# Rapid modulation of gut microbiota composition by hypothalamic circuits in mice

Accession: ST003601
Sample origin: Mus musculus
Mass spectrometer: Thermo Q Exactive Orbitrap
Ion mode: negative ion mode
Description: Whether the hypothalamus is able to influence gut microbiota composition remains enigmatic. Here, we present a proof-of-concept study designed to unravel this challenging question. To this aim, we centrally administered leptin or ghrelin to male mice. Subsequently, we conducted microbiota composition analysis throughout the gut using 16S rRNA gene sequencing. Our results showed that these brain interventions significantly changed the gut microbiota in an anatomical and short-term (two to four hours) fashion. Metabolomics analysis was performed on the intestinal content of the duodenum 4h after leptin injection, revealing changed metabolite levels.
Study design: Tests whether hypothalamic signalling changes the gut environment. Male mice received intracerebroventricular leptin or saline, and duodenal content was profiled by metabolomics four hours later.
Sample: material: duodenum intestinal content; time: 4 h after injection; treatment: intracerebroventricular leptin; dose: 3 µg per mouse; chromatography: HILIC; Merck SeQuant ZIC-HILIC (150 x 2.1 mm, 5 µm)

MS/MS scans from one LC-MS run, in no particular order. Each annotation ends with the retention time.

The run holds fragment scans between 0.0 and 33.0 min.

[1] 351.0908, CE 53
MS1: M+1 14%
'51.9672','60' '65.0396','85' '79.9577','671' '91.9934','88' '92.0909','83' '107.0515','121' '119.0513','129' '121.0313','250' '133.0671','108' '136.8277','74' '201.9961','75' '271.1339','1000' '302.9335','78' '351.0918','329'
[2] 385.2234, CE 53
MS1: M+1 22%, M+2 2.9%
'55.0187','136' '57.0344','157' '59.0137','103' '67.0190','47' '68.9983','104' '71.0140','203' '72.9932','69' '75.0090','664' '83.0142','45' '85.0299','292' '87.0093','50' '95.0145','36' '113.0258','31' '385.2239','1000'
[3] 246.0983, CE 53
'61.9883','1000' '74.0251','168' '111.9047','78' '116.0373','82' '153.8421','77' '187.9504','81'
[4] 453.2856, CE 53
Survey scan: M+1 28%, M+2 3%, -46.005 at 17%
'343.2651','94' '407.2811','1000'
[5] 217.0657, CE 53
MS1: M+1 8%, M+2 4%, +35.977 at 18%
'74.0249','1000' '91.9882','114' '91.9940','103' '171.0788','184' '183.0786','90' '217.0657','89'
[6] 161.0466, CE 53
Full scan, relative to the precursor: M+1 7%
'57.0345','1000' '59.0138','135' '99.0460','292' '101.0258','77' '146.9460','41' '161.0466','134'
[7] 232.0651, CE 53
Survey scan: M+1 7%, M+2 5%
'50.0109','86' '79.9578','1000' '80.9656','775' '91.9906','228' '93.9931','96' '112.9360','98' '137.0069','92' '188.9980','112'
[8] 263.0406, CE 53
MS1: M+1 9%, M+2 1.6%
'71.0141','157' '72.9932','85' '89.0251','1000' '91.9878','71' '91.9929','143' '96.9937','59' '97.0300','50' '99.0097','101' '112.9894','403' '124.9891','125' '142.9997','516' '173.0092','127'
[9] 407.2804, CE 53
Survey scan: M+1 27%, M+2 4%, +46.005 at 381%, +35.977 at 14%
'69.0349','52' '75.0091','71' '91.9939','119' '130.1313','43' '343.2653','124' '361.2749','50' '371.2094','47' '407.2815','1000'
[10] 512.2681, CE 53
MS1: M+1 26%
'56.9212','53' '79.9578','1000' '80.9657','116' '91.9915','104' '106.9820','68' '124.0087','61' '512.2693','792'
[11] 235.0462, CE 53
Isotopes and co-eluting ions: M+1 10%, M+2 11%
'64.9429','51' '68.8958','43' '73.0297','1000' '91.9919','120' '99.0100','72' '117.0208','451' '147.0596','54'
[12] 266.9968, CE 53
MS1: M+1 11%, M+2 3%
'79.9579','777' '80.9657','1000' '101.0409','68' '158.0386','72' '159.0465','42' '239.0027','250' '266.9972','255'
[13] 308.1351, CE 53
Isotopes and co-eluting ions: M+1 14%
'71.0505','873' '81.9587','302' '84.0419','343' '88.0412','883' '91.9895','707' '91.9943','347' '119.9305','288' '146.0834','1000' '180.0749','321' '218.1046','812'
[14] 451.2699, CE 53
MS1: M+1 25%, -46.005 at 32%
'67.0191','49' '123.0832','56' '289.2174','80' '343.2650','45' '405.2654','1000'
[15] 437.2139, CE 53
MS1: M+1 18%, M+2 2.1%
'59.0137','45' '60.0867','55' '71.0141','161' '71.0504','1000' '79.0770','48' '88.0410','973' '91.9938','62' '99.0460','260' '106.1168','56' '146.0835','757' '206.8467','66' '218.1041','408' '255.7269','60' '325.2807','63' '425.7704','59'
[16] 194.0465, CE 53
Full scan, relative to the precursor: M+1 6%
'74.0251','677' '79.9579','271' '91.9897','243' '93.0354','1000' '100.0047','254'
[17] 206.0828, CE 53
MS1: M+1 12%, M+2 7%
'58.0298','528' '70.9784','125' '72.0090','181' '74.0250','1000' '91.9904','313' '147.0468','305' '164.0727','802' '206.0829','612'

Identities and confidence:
1 (351.0908): Ion C17H19O6S-, likely [M-H]- of C17H20O6S; structure open. Retention time: 1.9 min.
Annotated peaks: m/z 65.0396 C5H5-; m/z 119.0513 C8H7O-; m/z 271.1339 C17H19O3- loss of SO3; m/z 351.0918 precursor
2 (385.2234): Ion formula probably C20H33O7-. Retention time: 1.6 min.
Annotated peaks: m/z 55.0187 C3H3O-; m/z 57.0344 C3H5O-; m/z 59.0137 C2H3O2-; m/z 67.0190 C4H3O-; m/z 68.9983 C3HO2-; m/z 71.0140 C3H3O2-; m/z 72.9932 C2HO3-; m/z 75.0090 C2H3O3-; m/z 83.0142 C4H3O2-; m/z 85.0299 C4H5O2-; m/z 87.0093 C3H3O3-; m/z 95.0145 C5H3O2-; m/z 385.2239 precursor
3 (246.0983): Ion formula C10H16NO6-; adduct and structure open. Retention time: 3.7 min.
Annotated peaks: m/z 74.0251 C2H4NO2- loss of C8H12O4
4 (453.2856): [M+HCOO]- of cholic acid (C24H40O5); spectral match. CC(CCC(=O)O)C1CCC2C3C(O)CC4CC(O)CCC4(C)C3CC(O)C12C. (Lipids and lipid-like molecules / Steroids and steroid derivatives). Retention time: 1.5 min.
Annotated peaks: m/z 343.2651 C23H35O2- loss of C2H6O5; m/z 407.2811 C24H39O5- loss of CH2O2
5 (217.0657): Ion C8H13N2O3S-, likely [M-H]- of C8H14N2O3S; structure open. Likely class: Carboxylic acids and derivatives. Retention time: 1.6 min.
Annotated peaks: m/z 74.0249 C2H4NO2- loss of C6H9NOS; m/z 183.0786 C8H11N2O3- loss of H2S; m/z 217.0657 precursor
Structure candidates for C8H14N2O3S [M-H]-, most likely first: 0.15 CC1(C)SCNC1C(=O)NCC(=O)O (in silico); 0.85 none of these
6 (161.0466): Ion C6H9O5-, likely [M-H]- of C6H10O5; structure open. Retention time: 2.2 min.
Annotated peaks: m/z 57.0345 C3H5O- loss of C3H4O4; m/z 59.0138 C2H3O2- loss of C4H6O3; m/z 99.0460 C5H7O2- loss of CH2O3; m/z 161.0466 precursor
Structure candidates for C6H10O5 [M-H]-, most likely first: 0.31 Meglutol, CC(O)(CC(=O)O)CC(=O)O; 0.04 3-Hydroxyadipic acid, O=C(O)CCC(O)CC(=O)O; 0.65 none of these
7 (232.0651): Formula C9H15NO4S ([M-H]-), rings plus double bonds: 3. No structure assigned. Retention time: 3.7 min.
Annotated peaks: m/z 80.9656 HO3S- loss of C9H13NO; m/z 93.9931 C4NO2- loss of C5H14O2S; m/z 137.0069 C7H5OS- loss of C2H9NO3
8 (263.0406): Ion formula C9H11O9-; adduct and structure open. Retention time: 2.1 min.
Annotated peaks: m/z 71.0141 C3H3O2- loss of C6H8O7; m/z 72.9932 C2HO3- loss of C7H10O6; m/z 89.0251 C3H5O3- loss of C6H6O6; m/z 96.9937 C4HO3- loss of C5H10O6; m/z 97.0300 C5H5O2- loss of C4H6O7; m/z 99.0097 C4H3O3- loss of C5H8O6; m/z 142.9997 C5H3O5- loss of C4H8O4; m/z 173.0092 C6H5O6- loss of C3H6O3
Structure candidates for C9H12O9 [M-H]-, most likely first: 0.07 CC(O)C(=O)OC(O)(CO)C1OC(=O)C(O)=C1O; 0.07 CC(O)C(=O)OC1(CO)OC(=O)C(CO)OC1=O; 0.86 none of these
9 (407.2804): Ion formula C24H39O5-; adduct and structure open. Retention time: 1.6 min.
Annotated peaks: m/z 69.0349 C4H5O-; m/z 75.0091 C2H3O3-; m/z 343.2653 C23H35O2- loss of CH2O2 + H2O; m/z 361.2749 C23H37O3- loss of CH2O2; m/z 407.2815 precursor
10 (512.2681): Ion C26H42NO7S-, likely [M-H]- of C26H43NO7S; structure open. Likely class: Steroids and steroid derivatives. Retention time: 1.8 min.
Annotated peaks: m/z 80.9657 HO3S-; m/z 512.2693 precursor
Structure candidates for C26H43NO7S [M-H]-, most likely first: 0.09 CC(C=CC(=O)NCCS(=O)(=O)O)C1CCC2C3C(O)C(O)C4CC(O)CCC4(C)C3CCC12C; 0.04 CC(CCC(=O)NCCS(=O)(=O)O)C1CCC2C3C(O)C=C4CC(O)CCC4(C)C3CC(O)C12C (in silico); 0.87 none of these
11 (235.0462): Ion formula C8H11O8-; adduct and structure open. Retention time: 1.9 min.
Annotated peaks: m/z 73.0297 C3H5O2- loss of C5H6O6
12 (266.9968): Ion C11H7O6S-, likely [M-H]- of C11H8O6S; structure open. Likely class: Naphthalenes. Retention time: 1.4 min.
Annotated peaks: m/z 80.9657 HO3S- loss of C11H6O3; m/z 239.0027 C10H7O5S- loss of CO; m/z 266.9972 precursor
13 (308.1351): Ion formula C12H22NO8-; adduct and structure open. Retention time: 1.7 min.
Annotated peaks: m/z 71.0505 C4H7O-; m/z 88.0412 C3H6NO2-; m/z 146.0834 C6H12NO3- loss of C6H10O5; m/z 218.1046 C9H16NO5- loss of C3H6O3
14 (451.2699): Ion formula C25H39O7-; adduct and structure open. Likely class: Steroids and steroid derivatives. Retention time: 1.5 min.
Annotated peaks: m/z 67.0191 C4H3O-; m/z 289.2174 C19H29O2- loss of C6H10O5; m/z 343.2650 C23H35O2- loss of C2H4O5; m/z 405.2654 C24H37O5- loss of CH2O2
15 (437.2139): Ion formula C18H33N2O10-; adduct and structure open. Retention time: 1.7 min.
Annotated peaks: m/z 59.0137 C2H3O2-; m/z 71.0141 C3H3O2-; m/z 71.0504 C4H7O-; m/z 88.0410 C3H6NO2-; m/z 99.0460 C5H7O2-; m/z 218.1041 C9H16NO5-
16 (194.0465): Ion formula C9H8NO4-; adduct and structure open. Likely class: Carboxylic acids and derivatives. Retention time: 3.4 min.
Annotated peaks: m/z 74.0251 C2H4NO2- loss of C7H4O2; m/z 93.0354 C6H5O- loss of C3H3NO3; m/z 100.0047 C3H2NO3- loss of C6H6O
17 (206.0828): N-acetylphenylalanine, CC(=O)NC(Cc1ccccc1)C(=O)O; C11H13NO3, [M-H]-. No standard was run. Likely class: Carboxylic acids and derivatives. Retention time: 1.4 min.
Annotated peaks: m/z 58.0298 C2H4NO- loss of C9H8O2; m/z 72.0090 C2H2NO2- loss of C9H10O; m/z 74.0250 C2H4NO2- glycinate; m/z 164.0727 C9H10NO2- loss of C2H2O; m/z 206.0829 precursor
Structure candidates for C11H13NO3 [M-H]-, most likely first: 0.97 N-acetylphenylalanine, CC(=O)NC(Cc1ccccc1)C(=O)O; 0.03 none of these
